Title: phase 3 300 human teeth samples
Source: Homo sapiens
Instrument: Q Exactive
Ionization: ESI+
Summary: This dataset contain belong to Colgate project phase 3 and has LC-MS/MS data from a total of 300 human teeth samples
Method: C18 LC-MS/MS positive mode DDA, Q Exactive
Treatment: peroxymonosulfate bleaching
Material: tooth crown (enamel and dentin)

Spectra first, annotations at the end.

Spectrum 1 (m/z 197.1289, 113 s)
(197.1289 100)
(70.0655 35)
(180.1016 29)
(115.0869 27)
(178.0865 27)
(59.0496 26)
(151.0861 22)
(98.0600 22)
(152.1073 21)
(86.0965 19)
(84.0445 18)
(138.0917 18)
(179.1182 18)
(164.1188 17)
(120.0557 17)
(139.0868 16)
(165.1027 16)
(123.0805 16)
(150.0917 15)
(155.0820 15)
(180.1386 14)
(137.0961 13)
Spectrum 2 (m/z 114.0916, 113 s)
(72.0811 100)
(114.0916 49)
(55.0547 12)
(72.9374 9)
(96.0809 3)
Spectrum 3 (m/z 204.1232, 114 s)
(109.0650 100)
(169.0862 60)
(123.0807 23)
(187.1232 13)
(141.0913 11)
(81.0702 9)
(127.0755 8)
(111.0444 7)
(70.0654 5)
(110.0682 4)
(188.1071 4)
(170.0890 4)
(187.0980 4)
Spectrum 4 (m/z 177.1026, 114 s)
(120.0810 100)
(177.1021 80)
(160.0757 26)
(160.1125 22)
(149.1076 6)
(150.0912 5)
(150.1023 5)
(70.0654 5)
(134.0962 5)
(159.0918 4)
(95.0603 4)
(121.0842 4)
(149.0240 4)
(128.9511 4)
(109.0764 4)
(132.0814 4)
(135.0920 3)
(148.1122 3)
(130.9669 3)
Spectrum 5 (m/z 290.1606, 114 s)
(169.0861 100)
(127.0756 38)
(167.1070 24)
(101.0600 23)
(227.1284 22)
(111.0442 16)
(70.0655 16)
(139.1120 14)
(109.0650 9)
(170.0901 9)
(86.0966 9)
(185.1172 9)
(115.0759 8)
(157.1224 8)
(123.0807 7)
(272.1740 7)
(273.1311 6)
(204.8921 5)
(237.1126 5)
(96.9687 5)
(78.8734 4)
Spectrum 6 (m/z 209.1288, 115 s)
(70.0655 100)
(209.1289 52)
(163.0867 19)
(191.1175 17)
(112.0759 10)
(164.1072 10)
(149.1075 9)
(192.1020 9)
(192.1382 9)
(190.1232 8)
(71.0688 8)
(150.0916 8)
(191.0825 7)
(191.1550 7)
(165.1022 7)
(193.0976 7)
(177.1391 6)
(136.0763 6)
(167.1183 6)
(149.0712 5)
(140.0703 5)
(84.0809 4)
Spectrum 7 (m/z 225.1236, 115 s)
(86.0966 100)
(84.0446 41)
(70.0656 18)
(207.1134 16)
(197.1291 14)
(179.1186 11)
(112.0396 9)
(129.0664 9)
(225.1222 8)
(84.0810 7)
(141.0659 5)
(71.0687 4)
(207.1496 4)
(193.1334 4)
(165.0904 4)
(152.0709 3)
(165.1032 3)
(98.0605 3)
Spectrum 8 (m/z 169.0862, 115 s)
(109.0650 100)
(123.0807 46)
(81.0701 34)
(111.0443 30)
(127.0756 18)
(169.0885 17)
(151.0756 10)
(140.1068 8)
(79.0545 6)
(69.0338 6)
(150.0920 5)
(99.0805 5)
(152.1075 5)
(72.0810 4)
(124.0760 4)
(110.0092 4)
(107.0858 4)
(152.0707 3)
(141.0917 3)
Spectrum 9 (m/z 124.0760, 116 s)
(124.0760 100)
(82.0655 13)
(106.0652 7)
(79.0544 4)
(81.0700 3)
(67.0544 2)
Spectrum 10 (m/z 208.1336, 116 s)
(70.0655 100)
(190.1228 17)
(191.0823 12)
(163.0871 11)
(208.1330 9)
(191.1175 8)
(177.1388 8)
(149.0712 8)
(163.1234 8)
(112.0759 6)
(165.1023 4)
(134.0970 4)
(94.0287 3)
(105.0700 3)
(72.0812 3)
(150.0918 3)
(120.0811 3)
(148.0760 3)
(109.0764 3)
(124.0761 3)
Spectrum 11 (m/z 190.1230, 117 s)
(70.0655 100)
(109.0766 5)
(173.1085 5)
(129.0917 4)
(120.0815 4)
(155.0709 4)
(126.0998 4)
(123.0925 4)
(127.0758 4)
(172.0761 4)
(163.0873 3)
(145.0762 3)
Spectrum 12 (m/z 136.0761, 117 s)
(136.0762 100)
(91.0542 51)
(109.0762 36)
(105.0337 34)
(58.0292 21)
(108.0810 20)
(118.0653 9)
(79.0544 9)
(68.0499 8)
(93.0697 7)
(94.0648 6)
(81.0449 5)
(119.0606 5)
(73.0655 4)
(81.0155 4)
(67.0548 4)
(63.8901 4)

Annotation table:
1 (197.1289): Composition C10H17N2O2+; not identified further.
Peak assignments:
  197.1289 precursor
  180.1016 C10H14NO2+
  179.1182 C10H15N2O+
  165.1027 C9H13N2O+
  155.0820 C7H11N2O2+
  152.1073 C9H14NO+
  151.0861 C8H11N2O+
  150.0917 C9H12NO+
  139.0868 C7H11N2O+
  138.0917 C8H12NO+
  137.0961 C9H13O+
  115.0869 C5H11N2O+
  98.0600 C5H8NO+
  86.0965 C5H12N+
  84.0445 C4H6NO+
  70.0655 C4H8N+
  59.0496 C3H7O+
2 (114.0916): Composition C6H12NO+; not identified further.
Peak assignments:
  114.0916 precursor
  72.0811 C4H10N+
  55.0547 C4H7+
3 (204.1232): Composition C9H18NO4+; not identified further. Likely class: Lactones.
Peak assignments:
  169.0862 C9H13O3+
  141.0913 C8H13O2+
  127.0755 C7H11O2+
  111.0444 C6H7O2+
  109.0650 C7H9O+
  81.0702 C6H9+
4 (177.1026): Composition C10H13N2O+; not identified further.
Peak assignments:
  177.1021 precursor
  160.0757 C10H10NO+
  159.0918 C10H11N2+
  150.0912 C9H12NO+
  149.1076 C9H13N2+
  134.0962 C9H12N+
  120.0810 C8H10N+
  95.0603 C5H7N2+
  70.0654 C4H8N+
5 (290.1606): Likely formula C13H20O6 ([M+NH4]+, ion C13H24NO6+).
Possible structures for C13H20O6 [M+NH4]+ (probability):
  5% 6,8-dioxotridecanedioic acid, O=C(O)CCCCC(=O)CC(=O)CCCCC(=O)O
  3% CCC1CC(=O)OC(C)CC(=O)OC(C)CC(=O)O1
  3% CC(C)(CC(=O)CC(=O)CC(C)(C)C(=O)O)C(=O)O (in silico)
  89% none of these
Peak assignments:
  237.1126 C13H17O4+
  227.1284 C12H19O4+
  185.1172 C10H17O3+
  169.0861 C9H13O3+
  167.1070 C10H15O2+
  157.1224 C9H17O2+
  139.1120 C9H15O+
  127.0756 C7H11O2+
  115.0759 C6H11O2+
  111.0442 C6H7O2+
  109.0650 C7H9O+
  101.0600 C5H9O2+
6 (209.1288): Composition C11H17N2O2+; not identified further.
Peak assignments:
  209.1289 precursor
  193.0976 C10H13N2O2+
  192.1020 C11H14NO2+
  191.1175 C11H15N2O+
  167.1183 C9H15N2O+
  165.1022 C9H13N2O+
  164.1072 C10H14NO+
  163.0867 C9H11N2O+
  150.0916 C9H12NO+
  149.1075 C9H13N2+
  149.0712 C8H9N2O+
  140.0703 C7H10NO2+
  136.0763 C8H10NO+
  112.0759 C6H10NO+
  84.0809 C5H10N+
  70.0655 C4H8N+
7 (225.1236): Composition C11H17N2O3+; not identified further.
Peak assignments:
  225.1222 precursor
  207.1134 C11H15N2O2+
  197.1291 C10H17N2O2+
  179.1186 C10H15N2O+
  141.0659 C6H9N2O2+
  129.0664 C5H9N2O2+
  112.0396 C5H6NO2+
  86.0966 C5H12N+
  84.0810 C5H10N+
  84.0446 C4H6NO+
  70.0656 C4H8N+
8 (169.0862): Composition C9H13O3+; not identified further.
Peak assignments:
  151.0756 C9H11O2+
  127.0756 C7H11O2+
  111.0443 C6H7O2+
  109.0650 C7H9O+
  99.0805 C6H11O+
  81.0701 C6H9+
  79.0545 C6H7+
  69.0338 C4H5O+
9 (124.0760): Composition C7H10NO+; not identified further.
Peak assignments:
  124.0760 precursor
  106.0652 C7H8N+
  82.0655 C5H8N+
  81.0700 C6H9+
  79.0544 C6H7+
  67.0544 C5H7+
10 (208.1336): Composition C12H18NO2+; not identified further.
Peak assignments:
  208.1330 precursor
  190.1228 C12H16NO+
  112.0759 C6H10NO+
  70.0655 C4H8N+
11 (190.1230): Composition C12H16NO+; not identified further.
Peak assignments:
  70.0655 C4H8N+
12 (136.0761): Composition C8H10NO+; not identified further.
Peak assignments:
  136.0762 precursor
  118.0653 C8H8N+
  108.0810 C7H10N+
  105.0337 C7H5O+
  94.0648 C6H8N+
  93.0697 C7H9+
  91.0542 C7H7+
  79.0544 C6H7+
  68.0499 C4H6N+
  67.0548 C5H7+
  58.0292 C2H4NO+
